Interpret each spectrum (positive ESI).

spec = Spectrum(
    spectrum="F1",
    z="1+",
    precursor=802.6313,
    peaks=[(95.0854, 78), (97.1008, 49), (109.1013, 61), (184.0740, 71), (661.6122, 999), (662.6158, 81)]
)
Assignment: Ion formula C45H89NO8P+; adduct and structure open. (p = 1.00). tR 18.4 min. Collision energy 30.
Peak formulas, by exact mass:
- 661.6122 C43H81O4+
- 109.1013 C8H13+
- 97.1008 C7H13+
- 95.0854 C7H11+

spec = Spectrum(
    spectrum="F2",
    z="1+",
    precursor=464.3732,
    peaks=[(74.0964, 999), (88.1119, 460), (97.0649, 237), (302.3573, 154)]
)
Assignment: Ion formula C28H50NO4+; adduct and structure open. (p = 0.92). tR 18.4 min. Collision energy 30.
Peak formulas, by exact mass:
- 97.0649 C6H9O+
- 88.1119 C5H14N+
- 74.0964 C4H12N+

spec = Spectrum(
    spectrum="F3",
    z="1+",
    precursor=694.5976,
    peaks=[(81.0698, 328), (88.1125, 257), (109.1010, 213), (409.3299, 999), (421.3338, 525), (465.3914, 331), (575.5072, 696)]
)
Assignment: Ion formula C42H80NO6+; adduct and structure open. Likely class: Glycerolipids. (p = 0.93). tR 18.4 min. Collision energy 30.
Peak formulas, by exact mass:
- 409.3299 C25H45O4+
- 109.1010 C8H13+
- 81.0698 C6H9+

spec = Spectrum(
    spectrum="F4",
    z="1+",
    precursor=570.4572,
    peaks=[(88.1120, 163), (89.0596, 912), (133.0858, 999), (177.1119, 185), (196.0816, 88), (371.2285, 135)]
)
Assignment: Likely formula C29H60O9 ([M+NH4]+, ion C29H64NO9+). Likely class: Organooxygen compounds. (p = 0.94). tR 18.4 min. Collision energy 30.
Peak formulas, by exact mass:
- 196.0816 C6H14NO6+
- 177.1119 C8H17O4+
- 133.0858 C6H13O3+
- 89.0596 C4H9O2+
Chance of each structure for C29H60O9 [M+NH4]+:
- 0.26 CCCCCCCCCCCC(C)OCCOCCOCCOCCOCCOCCOCCOCCO
- 0.14 CCCCCCCCCCCCCOCCOCCOCCOCCOCCOCCOCCOCCO
- 0.04 CCCCCCCCCCC(CC)OCCOCCOCCOCCOCCOCCOCCOCCO (in silico)
- 0.03 CCCCCCC(CCCCCC)OCCOCCOCCOCCOCCOCCOCCOCCO (in silico)
- 0.53 not listed

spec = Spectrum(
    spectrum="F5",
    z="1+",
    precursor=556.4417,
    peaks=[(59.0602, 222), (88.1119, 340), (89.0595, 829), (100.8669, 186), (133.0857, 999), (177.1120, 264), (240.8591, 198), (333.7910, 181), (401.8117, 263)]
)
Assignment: Ion formula C28H62NO9+; adduct and structure open. (p = 0.97). tR 18.4 min. Collision energy 30.
Peak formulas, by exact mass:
- 177.1120 C8H17O4+
- 133.0857 C6H13O3+
- 89.0595 C4H9O2+

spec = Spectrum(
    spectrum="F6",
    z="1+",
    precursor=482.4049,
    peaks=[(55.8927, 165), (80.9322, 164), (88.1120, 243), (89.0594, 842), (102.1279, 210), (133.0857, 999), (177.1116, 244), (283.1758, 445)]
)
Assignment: Ion formula C25H56NO7+; adduct and structure open. (p = 0.98). tR 18.4 min. Collision energy 30.

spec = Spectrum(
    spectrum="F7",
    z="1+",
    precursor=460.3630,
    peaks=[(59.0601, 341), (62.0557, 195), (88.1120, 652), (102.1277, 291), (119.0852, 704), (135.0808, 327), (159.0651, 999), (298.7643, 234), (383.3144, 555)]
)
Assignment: Ion formula C25H50NO6+; adduct and structure open. (p = 0.97). tR 18.3 min. Collision energy 30.
Peak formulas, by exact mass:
- 383.3144 C23H43O4+ (C2H7NO2 lost)
- 159.0651 C7H11O4+
- 135.0808 C9H11O+
- 119.0852 C9H11+

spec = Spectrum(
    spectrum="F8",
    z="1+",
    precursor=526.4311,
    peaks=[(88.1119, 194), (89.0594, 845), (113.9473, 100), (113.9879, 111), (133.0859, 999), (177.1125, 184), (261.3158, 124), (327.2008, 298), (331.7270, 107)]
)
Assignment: Likely formula C27H56O8 ([M+NH4]+, ion C27H60NO8+). (p = 0.96). tR 18.4 min. Collision energy 30.
Peak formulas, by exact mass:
- 327.2008 C14H31O8+
Chance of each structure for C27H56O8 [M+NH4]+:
- 0.19 CCCCCCCCCCCCCOCCOCCOCCOCCOCCOCCOCCO
- 0.10 CCCCCCCCCCCC(C)OCCOCCOCCOCCOCCOCCOCCO (in silico)
- 0.71 not listed

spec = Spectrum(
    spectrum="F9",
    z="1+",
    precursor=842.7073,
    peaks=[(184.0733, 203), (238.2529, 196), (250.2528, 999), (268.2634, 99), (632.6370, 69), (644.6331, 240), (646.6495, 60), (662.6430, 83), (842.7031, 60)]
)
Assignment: Lipid HexCer 43:1;O3 (C49H95NO9, [M+H]+); chains and positions are not fixed. (p = 0.96). tR 18.4 min. Collision energy 30.
Peak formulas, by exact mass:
- 842.7031 C49H96NO9+ precursor
- 662.6430 C43H84NO3+
- 646.6495 C43H84NO2+
- 644.6331 C43H82NO2+
- 268.2634 C17H34NO+
- 250.2528 C17H32N+
- 238.2529 C16H32N+
- 184.0733 C9H12O4+•

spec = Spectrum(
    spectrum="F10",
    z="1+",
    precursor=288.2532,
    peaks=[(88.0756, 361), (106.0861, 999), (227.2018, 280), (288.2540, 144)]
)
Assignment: Lauryl diethanolamide, CCCCCCCCCCCC(=O)N(CCO)CCO or a close isomer (C16H33NO3, [M+H]+). (p = 0.99). tR 18.4 min. Collision energy 30.
Peak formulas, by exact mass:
- 288.2540 C16H34NO3+ precursor
- 106.0861 C4H12NO2+
- 88.0756 C4H10NO+
Chance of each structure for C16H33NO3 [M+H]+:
- 0.16 Lauryl diethanolamide, CCCCCCCCCCCC(=O)N(CCO)CCO
- 0.84 not listed

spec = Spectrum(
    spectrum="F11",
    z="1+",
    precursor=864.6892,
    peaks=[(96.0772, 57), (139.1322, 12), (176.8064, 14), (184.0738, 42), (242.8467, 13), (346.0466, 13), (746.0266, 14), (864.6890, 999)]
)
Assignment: No confident match or formula. tR 18.4 min. Collision energy 30.

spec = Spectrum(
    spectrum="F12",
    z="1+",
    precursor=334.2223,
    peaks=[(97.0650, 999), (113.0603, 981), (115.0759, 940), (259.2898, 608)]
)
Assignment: Ion formula C16H32NO6+; adduct and structure open. (p = 0.96). tR 18.4 min. Collision energy 30.
Peak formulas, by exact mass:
- 115.0759 C6H11O2+
- 113.0603 C6H9O2+
- 97.0650 C6H9O+

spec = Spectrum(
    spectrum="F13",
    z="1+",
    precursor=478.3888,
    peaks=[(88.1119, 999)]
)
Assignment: Ion formula C29H52NO4+; adduct and structure open. (p = 0.97). tR 18.4 min. Collision energy 30.
Peak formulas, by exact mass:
- 88.1119 C5H14N+

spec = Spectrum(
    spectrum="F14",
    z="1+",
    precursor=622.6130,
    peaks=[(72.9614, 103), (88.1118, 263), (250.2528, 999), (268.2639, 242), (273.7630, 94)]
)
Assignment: Likely formula C40H79NO3 ([M+H]+, ion C40H80NO3+). (p = 0.97). tR 18.4 min. Collision energy 30.
Peak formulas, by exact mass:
- 268.2639 C17H34NO+
- 250.2528 C17H32N+
- 88.1118 C5H14N+

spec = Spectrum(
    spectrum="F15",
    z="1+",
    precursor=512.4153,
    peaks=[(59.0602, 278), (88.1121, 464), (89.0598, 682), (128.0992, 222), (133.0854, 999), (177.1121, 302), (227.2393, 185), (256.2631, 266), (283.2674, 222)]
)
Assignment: Ion formula C26H58NO8+; adduct and structure open. Likely class: Organooxygen compounds. (p = 0.96). tR 18.4 min. Collision energy 30.
Peak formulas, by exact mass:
- 256.2631 C16H34NO+
- 177.1121 C8H17O4+
- 133.0854 C6H13O3+
- 89.0598 C4H9O2+

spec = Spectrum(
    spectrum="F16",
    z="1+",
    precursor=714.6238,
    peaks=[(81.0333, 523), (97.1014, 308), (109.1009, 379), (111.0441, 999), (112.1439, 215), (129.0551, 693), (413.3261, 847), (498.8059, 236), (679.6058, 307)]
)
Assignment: Likely formula C42H80O7 ([M+NH4]+, ion C42H84NO7+). (p = 0.95). tR 18.4 min. Collision energy 30.
Peak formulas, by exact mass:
- 413.3261 C24H45O5+
- 129.0551 C6H9O3+
- 111.0441 C6H7O2+
- 109.1009 C8H13+
- 97.1014 C7H13+
- 81.0333 C5H5O+
Chance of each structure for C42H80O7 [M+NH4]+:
- 0.14 CCCCCCCCCCCCCCCCCC(=O)OC(CO)C1OCC(O)C1OC(=O)CCCCCCCCCCCCCCCCC
- 0.08 CC(C)CCCCCCCCCCCCCCC(=O)OCC(OC(=O)CCCCCCCCCCCCCCC(C)C)C1OCC(O)C1O
- 0.08 CCCCCCCCCCCCCCCCCC(=O)OCC(OC(=O)CCCCCCCCCCCCCCCCC)C1OCC(O)C1O
- 0.06 CCCCCCCCCCCCCCCCCC(=O)OCC1OCC(O)C(OC(=O)CCCCCCCCCCCCCCCCC)C1O
- 0.05 CCCCCCCCCCCCCCCCCC(=O)OC1CC(CO)OC1(CO)OC(=O)CCCCCCCCCCCCCCCCC
- 0.59 not listed

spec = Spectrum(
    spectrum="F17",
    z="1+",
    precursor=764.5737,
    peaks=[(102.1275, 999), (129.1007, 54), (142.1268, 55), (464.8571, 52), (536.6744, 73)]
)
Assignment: No confident match or formula. tR 18.4 min. Collision energy 30.

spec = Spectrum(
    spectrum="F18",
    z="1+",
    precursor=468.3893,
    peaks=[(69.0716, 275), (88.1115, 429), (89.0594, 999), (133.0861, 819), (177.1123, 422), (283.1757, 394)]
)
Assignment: Ion formula C24H54NO7+; adduct and structure open. (p = 0.93). tR 18.4 min. Collision energy 30.

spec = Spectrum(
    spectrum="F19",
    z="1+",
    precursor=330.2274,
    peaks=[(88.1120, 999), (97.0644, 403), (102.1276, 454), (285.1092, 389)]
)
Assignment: Ion formula C17H32NO5+; adduct and structure open. (p = 0.95). tR 18.3 min. Collision energy 30.
Peak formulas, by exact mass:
- 102.1276 C6H16N+
- 97.0644 C6H9O+
- 88.1120 C5H14N+

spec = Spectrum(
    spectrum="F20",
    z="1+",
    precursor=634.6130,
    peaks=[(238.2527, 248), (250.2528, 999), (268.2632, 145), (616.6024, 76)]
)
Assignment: Ion formula C41H80NO3+; adduct and structure open. (p = 1.00). tR 18.3 min. Collision energy 30.
Peak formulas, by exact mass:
- 616.6024 C41H78NO2+ (H2O lost)
- 268.2632 C17H34NO+
- 250.2528 C17H32N+
- 238.2527 C16H32N+

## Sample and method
Species: Caenorhabditis elegans
Acquired on: Thermo Orbitrap ID-X Tribrid
Sample metadata: method: positive mode lipidomics, C18; time: day 1 adult; medium: NGM plates with OP50, 51 mM NaCl; material: whole worms (day 1 adults); genotype: osm-8(dr170) mutant; chromatography: Reversed phase; Thermo Accucore Vanquish C18+ UHPLC (100 x 2.1mm, 1.5um)
Dataset: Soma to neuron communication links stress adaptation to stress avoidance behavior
